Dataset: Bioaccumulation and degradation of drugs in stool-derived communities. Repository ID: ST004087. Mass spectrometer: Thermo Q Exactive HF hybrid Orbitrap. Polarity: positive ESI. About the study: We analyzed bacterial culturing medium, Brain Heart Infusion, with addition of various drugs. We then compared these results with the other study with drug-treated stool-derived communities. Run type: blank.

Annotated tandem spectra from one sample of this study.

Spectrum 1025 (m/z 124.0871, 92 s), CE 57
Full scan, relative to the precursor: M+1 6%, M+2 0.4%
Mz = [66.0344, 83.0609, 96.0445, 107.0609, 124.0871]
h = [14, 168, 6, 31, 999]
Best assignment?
Ion formula C6H10N3+; adduct and structure open.

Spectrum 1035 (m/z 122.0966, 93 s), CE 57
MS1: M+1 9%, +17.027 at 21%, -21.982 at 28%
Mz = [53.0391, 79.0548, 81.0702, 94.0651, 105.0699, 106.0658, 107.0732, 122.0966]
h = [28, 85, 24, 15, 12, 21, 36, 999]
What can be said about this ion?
Ion C8H12N+, likely [M+H]+ of C8H11N; structure open. Class: Pyridines and derivatives.
Candidates for C8H11N [M+H]+, with the chance of each: 0.48 2,4,6-Trimethylpyridine, Cc1cc(C)nc(C)c1; 0.06 2,3,6-trimethylpyridine, Cc1ccc(C)c(C)n1; 0.46 other

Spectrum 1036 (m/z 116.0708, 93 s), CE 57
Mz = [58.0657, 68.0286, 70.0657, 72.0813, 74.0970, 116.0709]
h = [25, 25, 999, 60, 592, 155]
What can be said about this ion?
Proline, O=C(O)C1CCCN1; C5H9NO2, [M+H]+. No standard was run. Class: Carboxylic acids and derivatives.
Candidates for C5H9NO2 [M+H]+, with the chance of each: 0.91 Proline, O=C(O)C1CCCN1; 0.09 other

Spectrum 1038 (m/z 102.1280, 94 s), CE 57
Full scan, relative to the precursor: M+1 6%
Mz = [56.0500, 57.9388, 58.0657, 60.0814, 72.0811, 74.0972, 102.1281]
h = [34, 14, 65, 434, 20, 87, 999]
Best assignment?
Assigned ions: 74.0972 C4H12N+, 72.0811 C4H10N+, 60.0814 C3H10N+, 58.0657 C3H8N+. Ion formula C6H16N+; adduct and structure open. Class: Organonitrogen compounds.

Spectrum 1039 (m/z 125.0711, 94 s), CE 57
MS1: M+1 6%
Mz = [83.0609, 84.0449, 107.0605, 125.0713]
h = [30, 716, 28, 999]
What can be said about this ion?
Ion formula C6H9N2O+; adduct and structure open.

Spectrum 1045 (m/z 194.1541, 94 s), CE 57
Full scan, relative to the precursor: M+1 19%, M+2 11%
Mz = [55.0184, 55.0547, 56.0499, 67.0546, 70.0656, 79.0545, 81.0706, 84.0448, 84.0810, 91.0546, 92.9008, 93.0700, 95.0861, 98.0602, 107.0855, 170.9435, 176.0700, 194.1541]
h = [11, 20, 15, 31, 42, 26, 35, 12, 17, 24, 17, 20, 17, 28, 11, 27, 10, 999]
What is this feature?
Main product ions: 98.0602 C5H8NO+, 81.0706 C6H9+, 70.0656 C4H8N+, 67.0546 C5H7+. Ion C12H20NO+, likely [M+H]+ of C12H19NO; structure open.
Candidates for C12H19NO [M+H]+, with the chance of each: 0.15 1-azatricyclo[7.3.1.05,13]tridecan-2-one, O=C1CCC2CCCC3CCCN1C32; 0.06 4-methyl-9-azatricyclo[7.3.0.03,5]dodecan-8-one, CC1C2CCC(=O)N3CCCC3CC12; 0.05 C=CCC1CCCC(=O)N2CCCC12; 0.74 other

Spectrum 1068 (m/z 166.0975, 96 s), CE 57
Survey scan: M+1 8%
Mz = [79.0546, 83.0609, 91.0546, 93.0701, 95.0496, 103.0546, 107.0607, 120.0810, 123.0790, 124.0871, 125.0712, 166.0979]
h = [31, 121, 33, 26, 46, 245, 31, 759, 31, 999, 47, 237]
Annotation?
Ion C8H12N3O+, likely [M+H]+ of C8H11N3O; structure open.
Candidates for C8H11N3O [M+H]+, with the chance of each: 0.10 N-(4,6-dimethylpyrimidin-2-yl)acetamide, CC(=O)Nc1nc(C)cc(C)n1; 0.90 other

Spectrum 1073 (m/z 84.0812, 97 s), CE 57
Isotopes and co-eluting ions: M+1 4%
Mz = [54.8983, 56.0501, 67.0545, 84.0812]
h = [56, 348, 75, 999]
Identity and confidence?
Assigned ions: 67.0545 C5H7+, 56.0501 C3H6N+. Ion formula C5H10N+; adduct and structure open.
Candidates for C5H9N [M+H]+, with the chance of each: 0.28 Pentanenitrile, CCCCC#N; 0.72 other

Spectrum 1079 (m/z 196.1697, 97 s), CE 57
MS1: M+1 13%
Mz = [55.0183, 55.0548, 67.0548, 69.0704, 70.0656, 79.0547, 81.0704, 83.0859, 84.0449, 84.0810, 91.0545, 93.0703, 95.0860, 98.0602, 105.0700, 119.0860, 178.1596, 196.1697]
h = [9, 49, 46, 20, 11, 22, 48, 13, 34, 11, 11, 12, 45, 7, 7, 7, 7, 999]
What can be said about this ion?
Ion C12H22NO+, likely [M+H]+ of C12H21NO; structure open.
Candidates for C12H21NO [M+H]+, with the chance of each: 0.16 5-[(E)-oct-1-enyl]pyrrolidin-2-one, CCCCCCC=CC1CCC(=O)N1; 0.84 other

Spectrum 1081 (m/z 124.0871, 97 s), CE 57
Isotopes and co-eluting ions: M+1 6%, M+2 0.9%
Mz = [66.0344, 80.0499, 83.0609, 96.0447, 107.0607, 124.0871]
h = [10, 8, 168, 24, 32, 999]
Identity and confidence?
Fragments: 107.0607 C6H7N2+, 83.0609 C4H7N2+. Ion formula C6H10N3+; adduct and structure open.

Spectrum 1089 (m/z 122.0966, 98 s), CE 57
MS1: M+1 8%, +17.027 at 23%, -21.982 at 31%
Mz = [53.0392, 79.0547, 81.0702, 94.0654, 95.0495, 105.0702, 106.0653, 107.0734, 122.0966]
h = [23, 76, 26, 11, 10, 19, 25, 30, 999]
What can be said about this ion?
Ion formula C8H12N+; adduct and structure open.

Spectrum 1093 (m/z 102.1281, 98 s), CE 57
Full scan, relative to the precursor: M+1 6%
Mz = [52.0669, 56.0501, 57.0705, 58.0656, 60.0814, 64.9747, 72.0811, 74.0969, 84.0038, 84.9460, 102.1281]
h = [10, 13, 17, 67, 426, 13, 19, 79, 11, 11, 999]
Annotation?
Ion formula C6H16N+; adduct and structure open. Class: Organonitrogen compounds.

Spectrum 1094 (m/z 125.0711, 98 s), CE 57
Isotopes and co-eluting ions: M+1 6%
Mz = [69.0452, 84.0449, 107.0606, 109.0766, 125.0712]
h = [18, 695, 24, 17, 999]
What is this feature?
Ion formula C6H9N2O+; adduct and structure open.

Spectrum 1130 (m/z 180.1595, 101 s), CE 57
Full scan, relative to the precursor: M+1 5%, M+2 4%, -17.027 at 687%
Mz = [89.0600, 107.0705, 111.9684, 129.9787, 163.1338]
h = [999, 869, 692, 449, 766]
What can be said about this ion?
Ion formula C8H22NO3+; adduct and structure open.

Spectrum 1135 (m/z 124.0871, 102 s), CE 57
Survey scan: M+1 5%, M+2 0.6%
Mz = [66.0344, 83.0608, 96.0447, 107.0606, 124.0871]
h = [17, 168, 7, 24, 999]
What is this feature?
Ion formula C6H10N3+; adduct and structure open.

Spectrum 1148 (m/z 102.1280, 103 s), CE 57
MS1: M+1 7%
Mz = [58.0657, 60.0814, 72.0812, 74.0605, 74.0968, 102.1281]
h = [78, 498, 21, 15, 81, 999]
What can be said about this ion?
Ion formula C6H16N+; adduct and structure open. Class: Organonitrogen compounds.

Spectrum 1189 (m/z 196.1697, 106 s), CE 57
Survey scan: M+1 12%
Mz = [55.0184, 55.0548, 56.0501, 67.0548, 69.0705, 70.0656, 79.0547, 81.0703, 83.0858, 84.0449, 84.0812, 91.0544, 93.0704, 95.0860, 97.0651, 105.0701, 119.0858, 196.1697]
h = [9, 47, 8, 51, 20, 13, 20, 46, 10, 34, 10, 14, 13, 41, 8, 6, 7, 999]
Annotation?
Ion C12H22NO+, likely [M+H]+ of C12H21NO; structure open.
Candidates for C12H21NO [M+H]+, with the chance of each: 0.16 5-[(E)-oct-1-enyl]pyrrolidin-2-one, CCCCCCC=CC1CCC(=O)N1; 0.84 other

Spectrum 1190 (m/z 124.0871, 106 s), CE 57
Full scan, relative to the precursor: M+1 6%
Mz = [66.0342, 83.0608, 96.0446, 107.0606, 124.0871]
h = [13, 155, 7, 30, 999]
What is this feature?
Ion formula C6H10N3+; adduct and structure open.

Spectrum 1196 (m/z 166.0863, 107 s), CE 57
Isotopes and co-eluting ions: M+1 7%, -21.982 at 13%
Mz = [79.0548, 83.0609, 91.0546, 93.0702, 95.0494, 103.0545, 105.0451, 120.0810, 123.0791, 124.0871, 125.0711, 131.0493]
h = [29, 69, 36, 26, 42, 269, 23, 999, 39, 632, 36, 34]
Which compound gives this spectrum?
Phenylalanine, NC(Cc1ccccc1)C(=O)O; C9H11NO2, [M+H]+. No standard was run. Class: Carboxylic acids and derivatives.
Candidates for C9H11NO2 [M+H]+, with the chance of each: 0.93 Phenylalanine, NC(Cc1ccccc1)C(=O)O; 0.07 other

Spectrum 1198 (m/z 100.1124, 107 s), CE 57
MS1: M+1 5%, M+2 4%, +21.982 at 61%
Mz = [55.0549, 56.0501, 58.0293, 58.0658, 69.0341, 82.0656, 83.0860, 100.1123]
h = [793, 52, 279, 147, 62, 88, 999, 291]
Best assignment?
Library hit: Cyclohexylamine; C6H13N; [M+H]+; NC1CCCCC1.
